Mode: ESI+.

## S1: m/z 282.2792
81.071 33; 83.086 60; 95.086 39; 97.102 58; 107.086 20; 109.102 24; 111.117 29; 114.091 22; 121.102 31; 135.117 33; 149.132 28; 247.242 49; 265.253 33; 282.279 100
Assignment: Ion formula C18H36NO+; adduct and structure open. Class: Fatty Acyls. Eluted at 10.2 min.
Fragment ions: 81.071 C6H9+ | 83.086 C6H11+ | 95.086 C7H11+ | 97.102 C7H13+ | 107.086 C8H11+ | 109.102 C8H13+ | 111.117 C8H15+ | 114.091 C6H12NO+ | 121.102 C9H13+ | 135.117 C10H15+ | 149.132 C11H17+ | 247.242 C18H31+ (loss of H2O + NH3) | 265.253 C18H33O+ (loss of NH3) | 282.279 C18H36NO+ (precursor)

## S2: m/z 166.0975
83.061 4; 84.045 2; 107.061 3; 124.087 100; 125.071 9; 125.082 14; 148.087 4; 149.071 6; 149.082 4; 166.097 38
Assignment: Likely formula C8H11N3O ([M+H]+, ion C8H12N3O+). Eluted at 10.3 min.
Structure candidates for C8H11N3O [M+H]+, most likely first: N-(2,5-dimethylpyrimidin-4-yl)acetamide, CC(=O)Nc1nc(C)ncc1C (in silico) 0.09 | CC(=O)Nc1cnc(C)nc1C (in silico) 0.04 | CC(=O)Nc1nc(C)cnc1C (in silico) 0.04 | not listed 0.83
Fragment ions: 83.061 C4H7N2+ (loss of C4H5NO) | 124.087 C6H10N3+ (loss of C2H2O) | 125.071 C6H9N2O+ (loss of C2H3N) | 149.071 C8H9N2O+ (loss of NH3) | 166.097 C8H12N3O+ (precursor)

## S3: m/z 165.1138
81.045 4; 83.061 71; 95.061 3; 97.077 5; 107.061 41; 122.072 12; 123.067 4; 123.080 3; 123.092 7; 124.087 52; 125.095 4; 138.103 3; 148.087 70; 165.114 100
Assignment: Ion formula C8H13N4+; adduct and structure open. Eluted at 10.3 min.
Fragment ions: 81.045 C4H5N2+ (loss of C4H8N2) | 83.061 C4H7N2+ (loss of C4H6N2) | 95.061 C5H7N2+ (loss of C3H6N2) | 97.077 C5H9N2+ (loss of C3H4N2) | 107.061 C6H7N2+ (loss of C2H6N2) | 122.072 C6H8N3+ (loss of C2H5N) | 123.067 C5H7N4+ (loss of C3H6) | 123.092 C7H11N2+ (loss of CH2N2) | 124.087 C6H10N3+ (loss of C2H3N) | 138.103 C7H12N3+ (loss of HCN) | 148.087 C8H10N3+ (loss of NH3) | 165.114 C8H13N4+ (precursor)

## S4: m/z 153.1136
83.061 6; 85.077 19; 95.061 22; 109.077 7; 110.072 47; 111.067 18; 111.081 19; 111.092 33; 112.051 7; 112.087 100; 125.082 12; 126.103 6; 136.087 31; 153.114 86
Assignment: Ion formula C7H13N4+; adduct and structure open. Eluted at 10.3 min.
Fragment ions: 83.061 C4H7N2+ (loss of C3H6N2) | 85.077 C4H9N2+ (loss of C3H4N2) | 95.061 C5H7N2+ (loss of C2H6N2) | 109.077 C6H9N2+ (loss of CH4N2) | 110.072 C5H8N3+ (loss of C2H5N) | 111.067 C4H7N4+ (loss of C3H6) | 111.092 C6H11N2+ (loss of CH2N2) | 112.087 C5H10N3+ (loss of C2H3N) | 125.082 C5H9N4+ (loss of C2H4) | 126.103 C6H12N3+ (loss of HCN) | 136.087 C7H10N3+ (loss of NH3) | 153.114 C7H13N4+ (precursor)

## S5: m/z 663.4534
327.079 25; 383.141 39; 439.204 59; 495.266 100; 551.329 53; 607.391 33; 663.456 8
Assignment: [M+H]+ of Tris(2,4-di-tert-butylphenyl)phosphate (C42H63O4P); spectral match. c1(C(C)(C)C)ccc(OP(=O)(Oc2ccc(C(C)(C)C)cc2C(C)(C)C)Oc2ccc(C(C)(C)C)cc2C(C)(C)C)c(C(C)(C)C)c1. Class: Organic acids and derivatives / Organic phosphoric acids and derivatives. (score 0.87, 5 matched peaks). Eluted at 10.3 min.
Fragment ions: 383.141 C22H24O4P+ | 439.204 C26H32O4P+ | 495.266 C30H40O4P+ | 551.329 C34H48O4P+ | 663.456 C42H64O4P+ (precursor)

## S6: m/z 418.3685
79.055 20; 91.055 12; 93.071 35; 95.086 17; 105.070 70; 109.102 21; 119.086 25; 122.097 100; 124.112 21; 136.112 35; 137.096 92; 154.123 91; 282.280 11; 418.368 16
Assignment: Ion formula C27H48NO2+; adduct and structure open. Eluted at 10.3 min.
Fragment ions: 79.055 C6H7+ | 91.055 C7H7+ | 93.071 C7H9+ | 95.086 C7H11+ | 105.070 C8H9+ | 109.102 C8H13+ | 119.086 C9H11+ | 122.097 C8H12N+ | 124.112 C8H14N+ | 136.112 C9H14N+ | 137.096 C9H13O+ | 154.123 C9H16NO+ | 282.280 C18H36NO+ | 418.368 C27H48NO2+ (precursor)

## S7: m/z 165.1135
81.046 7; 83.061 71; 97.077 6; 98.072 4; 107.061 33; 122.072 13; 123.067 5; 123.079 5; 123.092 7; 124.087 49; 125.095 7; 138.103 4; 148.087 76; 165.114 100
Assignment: Ion formula C8H13N4+; adduct and structure open. Eluted at 10.4 min.
Fragment ions: 81.046 C4H5N2+ (loss of C4H8N2) | 83.061 C4H7N2+ (loss of C4H6N2) | 97.077 C5H9N2+ (loss of C3H4N2) | 98.072 C4H8N3+ (loss of C4H5N) | 107.061 C6H7N2+ (loss of C2H6N2) | 122.072 C6H8N3+ (loss of C2H5N) | 123.067 C5H7N4+ (loss of C3H6) | 123.092 C7H11N2+ (loss of CH2N2) | 124.087 C6H10N3+ (loss of C2H3N) | 138.103 C7H12N3+ (loss of HCN) | 148.087 C8H10N3+ (loss of NH3) | 165.114 C8H13N4+ (precursor)

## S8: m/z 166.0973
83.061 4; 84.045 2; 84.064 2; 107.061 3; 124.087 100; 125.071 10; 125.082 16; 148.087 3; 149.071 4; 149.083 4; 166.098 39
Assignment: Likely formula C8H11N3O ([M+H]+, ion C8H12N3O+). Eluted at 10.4 min.
Structure candidates for C8H11N3O [M+H]+, most likely first: N-(2,5-dimethylpyrimidin-4-yl)acetamide, CC(=O)Nc1nc(C)ncc1C (in silico) 0.09 | CC(=O)Nc1cnc(C)nc1C (in silico) 0.04 | CC(=O)Nc1nc(C)cnc1C (in silico) 0.04 | not listed 0.83
Fragment ions: 124.087 C6H10N3+ (loss of C2H2O) | 125.071 C6H9N2O+ (loss of C2H3N) | 149.071 C8H9N2O+ (loss of NH3) | 166.098 C8H12N3O+ (precursor)

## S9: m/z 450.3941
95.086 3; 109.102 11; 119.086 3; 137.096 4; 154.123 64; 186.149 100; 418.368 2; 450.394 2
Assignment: Ion formula C28H52NO3+; adduct and structure open. Class: Fatty Acyls. Eluted at 10.5 min.
Fragment ions: 109.102 C8H13+ | 137.096 C9H13O+ | 154.123 C9H16NO+ | 186.149 C10H20NO2+ | 450.394 C28H52NO3+ (precursor)

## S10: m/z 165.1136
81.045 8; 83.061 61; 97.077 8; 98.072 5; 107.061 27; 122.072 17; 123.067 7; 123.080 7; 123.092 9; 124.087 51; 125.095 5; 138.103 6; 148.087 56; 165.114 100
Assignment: Ion formula C8H13N4+; adduct and structure open. Eluted at 10.5 min.
Fragment ions: 81.045 C4H5N2+ (loss of C4H8N2) | 83.061 C4H7N2+ (loss of C4H6N2) | 97.077 C5H9N2+ (loss of C3H4N2) | 98.072 C4H8N3+ (loss of C4H5N) | 107.061 C6H7N2+ (loss of C2H6N2) | 122.072 C6H8N3+ (loss of C2H5N) | 123.067 C5H7N4+ (loss of C3H6) | 123.080 C6H9N3+• | 123.092 C7H11N2+ (loss of CH2N2) | 124.087 C6H10N3+ (loss of C2H3N) | 138.103 C7H12N3+ (loss of HCN) | 148.087 C8H10N3+ (loss of NH3) | 165.114 C8H13N4+ (precursor)

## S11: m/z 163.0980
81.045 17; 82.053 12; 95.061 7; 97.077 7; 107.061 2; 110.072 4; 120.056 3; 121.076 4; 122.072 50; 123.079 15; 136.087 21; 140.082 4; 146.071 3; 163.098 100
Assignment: Ion formula C8H11N4+; adduct and structure open. Eluted at 10.5 min.
Fragment ions: 81.045 C4H5N2+ (loss of C4H6N2) | 95.061 C5H7N2+ (loss of C3H4N2) | 97.077 C5H9N2+ (loss of C3H2N2) | 107.061 C6H7N2+ (loss of C2H4N2) | 110.072 C5H8N3+ (loss of C3H3N) | 120.056 C6H6N3+ (loss of C2H5N) | 121.076 C7H9N2+ (loss of CH2N2) | 122.072 C6H8N3+ (loss of C2H3N) | 123.079 C6H9N3+• | 136.087 C7H10N3+ (loss of HCN) | 146.071 C8H8N3+ (loss of NH3) | 163.098 C8H11N4+ (precursor)

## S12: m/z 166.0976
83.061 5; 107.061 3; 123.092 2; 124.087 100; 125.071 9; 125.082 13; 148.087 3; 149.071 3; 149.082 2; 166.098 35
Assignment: Likely formula C8H11N3O ([M+H]+, ion C8H12N3O+). Eluted at 10.5 min.
Structure candidates for C8H11N3O [M+H]+, most likely first: N-(2,5-dimethylpyrimidin-4-yl)acetamide, CC(=O)Nc1nc(C)ncc1C (in silico) 0.09 | CC(=O)Nc1cnc(C)nc1C (in silico) 0.04 | CC(=O)Nc1nc(C)cnc1C (in silico) 0.04 | not listed 0.83
Fragment ions: 83.061 C4H7N2+ (loss of C4H5NO) | 124.087 C6H10N3+ (loss of C2H2O) | 125.071 C6H9N2O+ (loss of C2H3N) | 166.098 C8H12N3O+ (precursor)

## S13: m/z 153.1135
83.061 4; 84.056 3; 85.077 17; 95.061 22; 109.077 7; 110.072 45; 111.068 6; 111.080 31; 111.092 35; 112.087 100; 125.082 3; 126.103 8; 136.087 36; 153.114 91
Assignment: Ion formula C7H13N4+; adduct and structure open. Eluted at 10.5 min.
Fragment ions: 83.061 C4H7N2+ (loss of C3H6N2) | 85.077 C4H9N2+ (loss of C3H4N2) | 95.061 C5H7N2+ (loss of C2H6N2) | 109.077 C6H9N2+ (loss of CH4N2) | 110.072 C5H8N3+ (loss of C2H5N) | 111.068 C4H7N4+ (loss of C3H6) | 111.092 C6H11N2+ (loss of CH2N2) | 112.087 C5H10N3+ (loss of C2H3N) | 126.103 C6H12N3+ (loss of HCN) | 136.087 C7H10N3+ (loss of NH3) | 153.114 C7H13N4+ (precursor)

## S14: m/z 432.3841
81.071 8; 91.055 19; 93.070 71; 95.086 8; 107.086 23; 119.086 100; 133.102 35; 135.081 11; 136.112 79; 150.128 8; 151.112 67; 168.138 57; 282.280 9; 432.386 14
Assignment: Ion formula C28H50NO2+; adduct and structure open. Eluted at 10.5 min.
Fragment ions: 81.071 C6H9+ | 91.055 C7H7+ | 93.070 C7H9+ | 95.086 C7H11+ | 107.086 C8H11+ | 119.086 C9H11+ | 133.102 C10H13+ | 135.081 C9H11O+ | 136.112 C9H14N+ | 150.128 C10H16N+ | 151.112 C10H15O+ | 168.138 C10H18NO+ | 282.280 C18H36NO+ | 432.386 C28H50NO2+ (precursor)

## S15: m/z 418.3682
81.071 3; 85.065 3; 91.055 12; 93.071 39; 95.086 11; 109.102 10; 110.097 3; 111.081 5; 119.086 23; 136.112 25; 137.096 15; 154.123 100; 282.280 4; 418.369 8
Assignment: Best ion formula, uncertain: C27H48NO2+. Eluted at 10.6 min.
Fragment ions: 91.055 C7H7+ | 93.071 C7H9+ | 95.086 C7H11+ | 109.102 C8H13+ | 111.081 C7H11O+ | 119.086 C9H11+ | 136.112 C9H14N+ | 137.096 C9H13O+ | 154.123 C9H16NO+ | 282.280 C18H36NO+ | 418.369 C27H48NO2+ (precursor)

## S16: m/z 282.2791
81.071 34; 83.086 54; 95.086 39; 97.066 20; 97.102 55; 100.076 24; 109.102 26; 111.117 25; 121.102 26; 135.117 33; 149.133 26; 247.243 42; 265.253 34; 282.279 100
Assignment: Ion formula C18H36NO+; adduct and structure open. Class: Fatty Acyls. Eluted at 10.6 min.
Fragment ions: 81.071 C6H9+ | 83.086 C6H11+ | 95.086 C7H11+ | 97.066 C6H9O+ | 97.102 C7H13+ | 100.076 C5H10NO+ | 109.102 C8H13+ | 111.117 C8H15+ | 121.102 C9H13+ | 135.117 C10H15+ | 149.133 C11H17+ | 247.243 C18H31+ (loss of H2O + NH3) | 265.253 C18H33O+ (loss of NH3) | 282.279 C18H36NO+ (precursor)

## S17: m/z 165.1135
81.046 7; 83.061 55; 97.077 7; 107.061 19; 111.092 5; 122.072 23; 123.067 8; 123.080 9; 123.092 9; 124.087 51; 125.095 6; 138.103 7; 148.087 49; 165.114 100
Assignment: Ion formula C8H13N4+; adduct and structure open. Eluted at 10.6 min.
Fragment ions: 81.046 C4H5N2+ (loss of C4H8N2) | 83.061 C4H7N2+ (loss of C4H6N2) | 97.077 C5H9N2+ (loss of C3H4N2) | 107.061 C6H7N2+ (loss of C2H6N2) | 111.092 C6H11N2+ (loss of C2H2N2) | 122.072 C6H8N3+ (loss of C2H5N) | 123.067 C5H7N4+ (loss of C3H6) | 123.080 C6H9N3+• | 123.092 C7H11N2+ (loss of CH2N2) | 124.087 C6H10N3+ (loss of C2H3N) | 138.103 C7H12N3+ (loss of HCN) | 148.087 C8H10N3+ (loss of NH3) | 165.114 C8H13N4+ (precursor)

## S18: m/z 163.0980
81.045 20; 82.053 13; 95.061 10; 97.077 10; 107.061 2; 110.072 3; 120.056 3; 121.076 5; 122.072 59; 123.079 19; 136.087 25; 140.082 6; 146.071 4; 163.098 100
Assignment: Ion formula C8H11N4+; adduct and structure open. Eluted at 10.6 min.
Fragment ions: 81.045 C4H5N2+ (loss of C4H6N2) | 95.061 C5H7N2+ (loss of C3H4N2) | 97.077 C5H9N2+ (loss of C3H2N2) | 110.072 C5H8N3+ (loss of C3H3N) | 120.056 C6H6N3+ (loss of C2H5N) | 121.076 C7H9N2+ (loss of CH2N2) | 122.072 C6H8N3+ (loss of C2H3N) | 123.079 C6H9N3+• | 136.087 C7H10N3+ (loss of HCN) | 146.071 C8H8N3+ (loss of NH3) | 163.098 C8H11N4+ (precursor)

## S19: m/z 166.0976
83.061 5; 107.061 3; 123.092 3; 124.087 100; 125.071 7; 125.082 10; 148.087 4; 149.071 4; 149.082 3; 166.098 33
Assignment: Likely formula C8H11N3O ([M+H]+, ion C8H12N3O+). Eluted at 10.6 min.
Structure candidates for C8H11N3O [M+H]+, most likely first: N-(2,5-dimethylpyrimidin-4-yl)acetamide, CC(=O)Nc1nc(C)ncc1C (in silico) 0.09 | CC(=O)Nc1cnc(C)nc1C (in silico) 0.04 | CC(=O)Nc1nc(C)cnc1C (in silico) 0.04 | not listed 0.83
Fragment ions: 83.061 C4H7N2+ (loss of C4H5NO) | 124.087 C6H10N3+ (loss of C2H2O) | 125.071 C6H9N2O+ (loss of C2H3N) | 149.071 C8H9N2O+ (loss of NH3) | 166.098 C8H12N3O+ (precursor)

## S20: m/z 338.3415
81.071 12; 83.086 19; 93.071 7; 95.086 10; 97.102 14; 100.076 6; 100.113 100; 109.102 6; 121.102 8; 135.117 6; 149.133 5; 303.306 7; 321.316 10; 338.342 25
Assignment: Likely formula C22H43NO ([M+H]+, ion C22H44NO+). Eluted at 10.6 min.
Fragment ions: 81.071 C6H9+ | 83.086 C6H11+ | 93.071 C7H9+ | 95.086 C7H11+ | 97.102 C7H13+ | 100.076 C5H10NO+ | 100.113 C6H14N+ | 109.102 C8H13+ | 121.102 C9H13+ | 135.117 C10H15+ | 149.133 C11H17+ | 303.306 C22H39+ (loss of H2O + NH3) | 321.316 C22H41O+ (loss of NH3) | 338.342 C22H44NO+ (precursor)

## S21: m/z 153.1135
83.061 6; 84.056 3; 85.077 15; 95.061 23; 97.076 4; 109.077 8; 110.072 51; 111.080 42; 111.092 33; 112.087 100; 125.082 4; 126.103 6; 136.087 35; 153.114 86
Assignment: Ion formula C7H13N4+; adduct and structure open. Eluted at 10.6 min.
Fragment ions: 83.061 C4H7N2+ (loss of C3H6N2) | 85.077 C4H9N2+ (loss of C3H4N2) | 95.061 C5H7N2+ (loss of C2H6N2) | 97.076 C5H9N2+ (loss of C2H4N2) | 109.077 C6H9N2+ (loss of CH4N2) | 110.072 C5H8N3+ (loss of C2H5N) | 111.092 C6H11N2+ (loss of CH2N2) | 112.087 C5H10N3+ (loss of C2H3N) | 126.103 C6H12N3+ (loss of HCN) | 136.087 C7H10N3+ (loss of NH3) | 153.114 C7H13N4+ (precursor)

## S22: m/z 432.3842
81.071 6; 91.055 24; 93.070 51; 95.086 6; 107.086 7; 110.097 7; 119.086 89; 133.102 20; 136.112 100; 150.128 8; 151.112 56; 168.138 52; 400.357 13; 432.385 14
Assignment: Ion formula C28H50NO2+; adduct and structure open. Eluted at 10.6 min.
Fragment ions: 81.071 C6H9+ | 91.055 C7H7+ | 93.070 C7H9+ | 95.086 C7H11+ | 107.086 C8H11+ | 110.097 C7H12N+ | 119.086 C9H11+ | 133.102 C10H13+ | 136.112 C9H14N+ | 150.128 C10H16N+ | 151.112 C10H15O+ | 168.138 C10H18NO+ | 432.385 C28H50NO2+ (precursor)

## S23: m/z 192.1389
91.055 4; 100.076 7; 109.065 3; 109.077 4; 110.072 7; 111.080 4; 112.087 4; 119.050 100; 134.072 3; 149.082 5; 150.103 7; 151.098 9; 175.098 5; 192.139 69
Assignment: Ion formula C12H18NO+; adduct and structure open. Class: Benzene and substituted derivatives. Eluted at 10.6 min.
Fragment ions: 100.076 C5H10NO+ (loss of C7H8) | 119.050 C8H7O+ (loss of C4H11N) | 192.139 C12H18NO+ (precursor)

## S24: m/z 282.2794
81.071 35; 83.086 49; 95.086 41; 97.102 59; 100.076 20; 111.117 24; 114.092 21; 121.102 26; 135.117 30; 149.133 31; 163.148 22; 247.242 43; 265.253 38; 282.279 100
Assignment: Ion formula C18H36NO+; adduct and structure open. Class: Fatty Acyls. Eluted at 10.7 min.
Fragment ions: 81.071 C6H9+ | 83.086 C6H11+ | 95.086 C7H11+ | 97.102 C7H13+ | 100.076 C5H10NO+ | 111.117 C8H15+ | 114.092 C6H12NO+ | 121.102 C9H13+ | 135.117 C10H15+ | 149.133 C11H17+ | 247.242 C18H31+ (loss of H2O + NH3) | 265.253 C18H33O+ (loss of NH3) | 282.279 C18H36NO+ (precursor)

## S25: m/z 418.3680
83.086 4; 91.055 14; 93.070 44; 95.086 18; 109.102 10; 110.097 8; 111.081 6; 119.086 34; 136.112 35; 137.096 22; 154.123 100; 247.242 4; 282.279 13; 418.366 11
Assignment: Best ion formula, uncertain: C27H48NO2+. Eluted at 10.7 min.
Fragment ions: 91.055 C7H7+ | 93.070 C7H9+ | 95.086 C7H11+ | 109.102 C8H13+ | 110.097 C7H12N+ | 111.081 C7H11O+ | 119.086 C9H11+ | 136.112 C9H14N+ | 137.096 C9H13O+ | 154.123 C9H16NO+ | 418.366 C27H48NO2+ (precursor)

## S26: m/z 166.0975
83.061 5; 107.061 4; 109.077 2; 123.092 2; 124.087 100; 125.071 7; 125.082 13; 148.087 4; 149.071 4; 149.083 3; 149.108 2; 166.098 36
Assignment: Ion formula C8H12N3O+; adduct and structure open. Eluted at 10.7 min.
Fragment ions: 83.061 C4H7N2+ (loss of C4H5NO) | 124.087 C6H10N3+ (loss of C2H2O) | 125.071 C6H9N2O+ (loss of C2H3N) | 149.071 C8H9N2O+ (loss of NH3) | 166.098 C8H12N3O+ (precursor)

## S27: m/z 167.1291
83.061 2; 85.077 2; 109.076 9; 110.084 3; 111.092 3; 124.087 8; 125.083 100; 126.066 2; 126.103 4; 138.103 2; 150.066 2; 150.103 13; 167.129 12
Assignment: Likely formula C8H14N4 ([M+H]+, ion C8H15N4+). Eluted at 10.7 min.
Fragment ions: 109.076 C6H9N2+ (loss of C2H6N2) | 124.087 C6H10N3+ (loss of C2H5N) | 125.083 C5H9N4+ (loss of C3H6) | 126.103 C6H12N3+ (loss of C2H3N) | 150.103 C8H12N3+ (loss of NH3) | 167.129 C8H15N4+ (precursor)

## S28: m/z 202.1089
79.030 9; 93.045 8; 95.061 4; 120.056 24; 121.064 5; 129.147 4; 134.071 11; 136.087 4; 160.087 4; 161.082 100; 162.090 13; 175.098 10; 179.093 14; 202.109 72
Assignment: Ion formula C10H12N5+; adduct and structure open. Eluted at 10.7 min.
Fragment ions: 79.030 C4H3N2+ | 93.045 C5H5N2+ | 120.056 C6H6N3+ (loss of C4H6N2) | 134.071 C7H8N3+ (loss of C3H4N2) | 161.082 C8H9N4+ (loss of C2H3N) | 162.090 C8H10N4+• | 175.098 C9H11N4+ (loss of HCN) | 202.109 C10H12N5+ (precursor)

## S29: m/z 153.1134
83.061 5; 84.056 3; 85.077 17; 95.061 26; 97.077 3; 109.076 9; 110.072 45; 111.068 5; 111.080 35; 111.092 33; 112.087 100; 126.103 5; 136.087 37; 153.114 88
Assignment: Ion formula C7H13N4+; adduct and structure open. Eluted at 10.7 min.
Fragment ions: 83.061 C4H7N2+ (loss of C3H6N2) | 85.077 C4H9N2+ (loss of C3H4N2) | 95.061 C5H7N2+ (loss of C2H6N2) | 109.076 C6H9N2+ (loss of CH4N2) | 110.072 C5H8N3+ (loss of C2H5N) | 111.092 C6H11N2+ (loss of CH2N2) | 112.087 C5H10N3+ (loss of C2H3N) | 126.103 C6H12N3+ (loss of HCN) | 136.087 C7H10N3+ (loss of NH3) | 153.114 C7H13N4+ (precursor)

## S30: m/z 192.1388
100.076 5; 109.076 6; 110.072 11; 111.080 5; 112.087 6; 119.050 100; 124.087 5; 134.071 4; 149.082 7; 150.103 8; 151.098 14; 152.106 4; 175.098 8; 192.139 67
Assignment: Ion formula C12H18NO+; adduct and structure open. Class: Benzene and substituted derivatives. Eluted at 10.7 min.
Fragment ions: 100.076 C5H10NO+ (loss of C7H8) | 119.050 C8H7O+ (loss of C4H11N) | 192.139 C12H18NO+ (precursor)

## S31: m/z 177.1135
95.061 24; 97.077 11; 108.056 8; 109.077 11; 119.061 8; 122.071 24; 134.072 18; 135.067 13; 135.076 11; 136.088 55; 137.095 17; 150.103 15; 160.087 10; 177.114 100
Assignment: Ion formula C9H13N4+; adduct and structure open. Eluted at 10.7 min.
Fragment ions: 95.061 C5H7N2+ (loss of C4H6N2) | 97.077 C5H9N2+ (loss of C4H4N2) | 108.056 C5H6N3+ (loss of C4H7N) | 109.077 C6H9N2+ (loss of C3H4N2) | 119.061 C7H7N2+ (loss of C2H6N2) | 122.071 C6H8N3+ (loss of C3H5N) | 134.072 C7H8N3+ (loss of C2H5N) | 135.067 C6H7N4+ (loss of C3H6) | 136.088 C7H10N3+ (loss of C2H3N) | 137.095 C7H11N3+• | 150.103 C8H12N3+ (loss of HCN) | 160.087 C9H10N3+ (loss of NH3) | 177.114 C9H13N4+ (precursor)

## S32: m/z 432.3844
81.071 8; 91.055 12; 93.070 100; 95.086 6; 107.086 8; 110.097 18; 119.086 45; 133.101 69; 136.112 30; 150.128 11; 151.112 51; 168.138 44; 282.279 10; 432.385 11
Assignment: Ion formula C28H50NO2+; adduct and structure open. Eluted at 10.7 min.
Fragment ions: 81.071 C6H9+ | 91.055 C7H7+ | 93.070 C7H9+ | 95.086 C7H11+ | 107.086 C8H11+ | 110.097 C7H12N+ | 119.086 C9H11+ | 133.101 C10H13+ | 136.112 C9H14N+ | 150.128 C10H16N+ | 151.112 C10H15O+ | 168.138 C10H18NO+ | 432.385 C28H50NO2+ (precursor)

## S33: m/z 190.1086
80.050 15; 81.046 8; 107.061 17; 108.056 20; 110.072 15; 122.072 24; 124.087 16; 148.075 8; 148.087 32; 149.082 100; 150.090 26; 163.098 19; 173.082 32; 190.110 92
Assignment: Ion formula C9H12N5+; adduct and structure open. Eluted at 10.8 min.
Fragment ions: 80.050 C5H6N+ | 81.046 C4H5N2+ | 107.061 C6H7N2+ (loss of C3H5N3) | 108.056 C5H6N3+ (loss of C4H6N2) | 110.072 C5H8N3+ (loss of C4H4N2) | 122.072 C6H8N3+ (loss of C3H4N2) | 124.087 C6H10N3+ (loss of C3H2N2) | 148.087 C8H10N3+ (loss of CH2N2) | 149.082 C7H9N4+ (loss of C2H3N) | 150.090 C7H10N4+• | 173.082 C9H9N4+ (loss of NH3) | 190.110 C9H12N5+ (precursor)

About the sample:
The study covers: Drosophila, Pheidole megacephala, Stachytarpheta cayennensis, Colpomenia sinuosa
Acquired on: Q Exactive
Material: seawater dissolved organic matter
Method: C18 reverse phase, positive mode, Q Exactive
Latitude and longitude as deposited: 21.64 N, 158.07 W
Extract: methanol (100%)
Dataset: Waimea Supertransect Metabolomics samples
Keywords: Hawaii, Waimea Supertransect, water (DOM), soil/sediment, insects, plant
